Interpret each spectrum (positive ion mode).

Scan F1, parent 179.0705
- large (> 15 %): 147.0438 [C9H7O2+ (CH4O lost)],119.0494 [C8H7O+ (C2H4O2 lost)],111.9687,179.0700 [C10H11O3+ (precursor)],91.0548 [C7H7+ (C3H4O3 lost)],85.0289 [C4H5O2+ (C6H6O lost)],162.0911,121.0649 [C8H9O+ (C2H2O2 lost)],175.0450,131.0554,135.0805,99.0444 [C5H7O2+ (C5H4O lost)],137.0599 [C8H9O2+ (C2H2O lost)],149.0666,95.0496 [C6H7O+ (C4H4O2 lost)],129.9792,173.0143,97.0289 [C5H5O2+ (C5H6O lost)],109.0650 [C7H9O+ (C3H2O2 lost)],127.0393 [C6H7O3+ (C4H4 lost)],107.0859 [C8H11+ (C2O3 lost)],161.0597 [C10H9O2+ (H2O lost)],151.0756 [C9H11O2+ (CO lost)],97.0655 [C6H9O+ (C4H2O2 lost)],157.9760,81.0705 [C6H9+ (C4H2O3 lost)],153.0533,123.0445 [C7H7O2+ (C3H4O lost)],163.0753,111.0446 [C6H7O2+ (C4H4O lost)],93.0703 [C7H9+ (C3H2O3 lost)],105.0703 [C8H9+ (C2H2O3 lost)],139.0397 [C7H7O3+ (C3H4 lost)],79.0547 [C6H7+],81.0341 [C5H5O+ (C5H6O2 lost)],128.9864
Result: Ion formula C10H11O3+; adduct and structure open. Retention time: 0.5 min.

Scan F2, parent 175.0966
- small (≤ 15 %): 93.0703 [C7H9+ (CH6O4 lost)],127.0755 [C7H11O2+ (CH4O2 lost)],85.0654 [C5H9O+ (C3H6O3 lost)],151.9398,113.0600 [C6H9O2+ (C2H6O2 lost)],95.0497 [C6H7O+ (C2H8O3 lost)],83.0504,158.0943,97.0290 [C5H5O2+ (C3H10O2 lost)],130.0973,135.9454,116.0800,140.0785,112.0857,153.9558,90.9482,98.0684,85.0291 [C4H5O2+ (C4H10O2 lost)],81.0704 [C6H9+ (C2H6O4 lost)],95.0871
- large (> 15 %): 139.0753 [C8H11O2+ (2 H2O lost)],115.0756 [C6H11O2+ (C2H4O2 lost)],97.0652 [C6H9O+ (C2H6O3 lost)],111.0808 [C7H11O+ (CH2O2 + H2O lost)],157.0859 [C8H13O3+ (H2O lost)],129.0547 [C6H9O3+ (C2H6O lost)],159.0764,116.0720,129.0910 [C7H13O2+ (CH2O2 lost)],128.9509,99.0444 [C5H7O2+ (C3H8O2 lost)],101.0600 [C5H9O2+ (C3H6O2 lost)],87.0446 [C4H7O2+ (C4H8O2 lost)],83.0861 [C6H11+ (C2H4O4 lost)],146.9612,113.0713
Result: Likely formula C8H14O4 ([M+H]+, ion C8H15O4+). Retention time: 0.6 min.

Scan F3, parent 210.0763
- small (≤ 15 %): 175.0585,150.0266,105.0337 [C7H5O+],193.0845,210.0762 [C10H12NO4+ (precursor)],181.0856,87.0447,151.0757,123.0447,95.0495,103.0395,109.0652,99.0445,113.9637,187.0274,121.0648,123.0806,137.0596,95.0857,189.0071,107.0860,105.0703,93.0702,81.0706,207.0165,193.0518,89.0602,165.0907,109.1013,147.0805
- large (> 15 %): 174.0549 [C10H8NO2+ (2 H2O lost)],149.0233 [C8H5O3+ (C2H7NO lost)],167.0702 [C9H11O3+ (HNCO lost)],149.0597 [C9H9O2+ (CH3NO2 lost)],192.0654 [C10H10NO3+ (H2O lost)],147.0438 [C9H7O2+ (CH5NO2 lost)]
Result: Ion formula C10H12NO4+; adduct and structure open. Retention time: 0.7 min.

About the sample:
Source given for the study: environmental samples
Acquired on: Q-Exactive
Preparation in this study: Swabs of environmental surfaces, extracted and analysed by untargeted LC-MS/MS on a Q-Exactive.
Setting: human habitat
Material: environmental swab
Data set: MS Human Habitat Group 2
